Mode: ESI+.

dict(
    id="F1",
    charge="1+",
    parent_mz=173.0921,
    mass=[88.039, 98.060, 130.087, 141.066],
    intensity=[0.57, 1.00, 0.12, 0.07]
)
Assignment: The ion is C7H13N2O3+.
Peak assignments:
- 88.039 C3H6NO2+ loss of C4H7NO
- 98.060 C5H8NO+ loss of C2H5NO2
- 130.087 C6H12NO2+ loss of HNCO
- 141.066 C6H9N2O2+ loss of CH4O
Possible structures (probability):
- methyl N-(4-isocyanatobutyl)carbamate, COC(=O)NCCCCN=C=O as [M+H]+ 6%
- 4-(methoxycarbonylamino)butylcarbamic acid, COC(=O)NCCCCNC(=O)O as [M+H-H2O]+ 4%
- none of these 90%

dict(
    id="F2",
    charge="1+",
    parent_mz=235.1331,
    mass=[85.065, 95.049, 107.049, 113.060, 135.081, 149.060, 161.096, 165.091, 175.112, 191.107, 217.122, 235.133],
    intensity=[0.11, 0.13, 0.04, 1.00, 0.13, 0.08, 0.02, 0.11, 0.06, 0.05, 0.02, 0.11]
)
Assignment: The ion is C14H19O3+.
Peak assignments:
- 85.065 C5H9O+ loss of C9H10O2
- 95.049 C6H7O+ loss of C8H12O2
- 113.060 C6H9O2+ loss of C8H10O
- 135.081 C9H11O+ loss of C5H8O2
- 149.060 C9H9O2+ loss of C5H10O
- 165.091 C10H13O2+ loss of C4H6O
- 175.112 C12H15O+ loss of C2H4O2
- 191.107 C12H15O2+ loss of C2H4O
- 235.133 C14H19O3+ (precursor)

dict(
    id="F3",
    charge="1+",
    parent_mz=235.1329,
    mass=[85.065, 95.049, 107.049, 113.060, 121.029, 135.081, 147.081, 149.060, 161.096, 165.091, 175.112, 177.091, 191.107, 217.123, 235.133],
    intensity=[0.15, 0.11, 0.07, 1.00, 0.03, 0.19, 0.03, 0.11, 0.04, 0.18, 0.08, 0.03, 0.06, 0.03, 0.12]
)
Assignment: The ion is C14H19O3+.
Peak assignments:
- 85.065 C5H9O+ loss of C9H10O2
- 95.049 C6H7O+ loss of C8H12O2
- 107.049 C7H7O+ loss of C7H12O2
- 113.060 C6H9O2+ loss of C8H10O
- 135.081 C9H11O+ loss of C5H8O2
- 149.060 C9H9O2+ loss of C5H10O
- 165.091 C10H13O2+ loss of C4H6O
- 175.112 C12H15O+ loss of C2H4O2
- 191.107 C12H15O2+ loss of C2H4O
- 235.133 C14H19O3+ (precursor)

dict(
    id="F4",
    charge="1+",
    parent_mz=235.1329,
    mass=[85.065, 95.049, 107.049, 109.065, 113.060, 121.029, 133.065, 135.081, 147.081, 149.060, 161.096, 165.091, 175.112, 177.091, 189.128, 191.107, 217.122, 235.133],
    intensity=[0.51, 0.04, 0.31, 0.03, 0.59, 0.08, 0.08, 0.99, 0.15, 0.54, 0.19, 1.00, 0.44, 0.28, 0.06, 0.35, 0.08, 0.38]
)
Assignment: The ion is C14H19O3+.
Peak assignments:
- 85.065 C5H9O+ loss of C9H10O2
- 95.049 C6H7O+ loss of C8H12O2
- 107.049 C7H7O+ loss of C7H12O2
- 113.060 C6H9O2+ loss of C8H10O
- 121.029 C7H5O2+ loss of C7H14O
- 133.065 C9H9O+ loss of C5H10O2
- 135.081 C9H11O+ loss of C5H8O2
- 147.081 C10H11O+ loss of C4H8O2
- 149.060 C9H9O2+ loss of C5H10O
- 161.096 C11H13O+ loss of C3H6O2
- 165.091 C10H13O2+ loss of C4H6O
- 175.112 C12H15O+ loss of C2H4O2
- 177.091 C11H13O2+ loss of C3H6O
- 189.128 C13H17O+ loss of CH2O2
- 191.107 C12H15O2+ loss of C2H4O
- 217.122 C14H17O2+ loss of H2O
- 235.133 C14H19O3+ (precursor)

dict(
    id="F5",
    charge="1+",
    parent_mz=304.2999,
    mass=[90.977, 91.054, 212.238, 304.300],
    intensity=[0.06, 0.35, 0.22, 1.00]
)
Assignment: Benzododecinium, CCCCCCCCCCCC[N+](C)(C)Cc1ccccc1 or a close isomer (C21H38N, [M]+). Likely class: Benzene and substituted derivatives.
Peak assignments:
- 91.054 C7H7+
- 212.238 C14H30N+ loss of C7H8
- 304.300 C21H38N+ (precursor)
Possible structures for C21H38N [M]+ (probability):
- Benzododecinium, CCCCCCCCCCCC[N+](C)(C)Cc1ccccc1 97%
- none of these 3%

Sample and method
Mass spectrometer: Q Exactive
Preparation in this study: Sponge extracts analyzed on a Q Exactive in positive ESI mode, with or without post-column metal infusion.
Sample metadata: material: sponge extract; method: positive mode, V/Ca/Mg infusion
Dataset: 06102022 QE pos-mode
Repository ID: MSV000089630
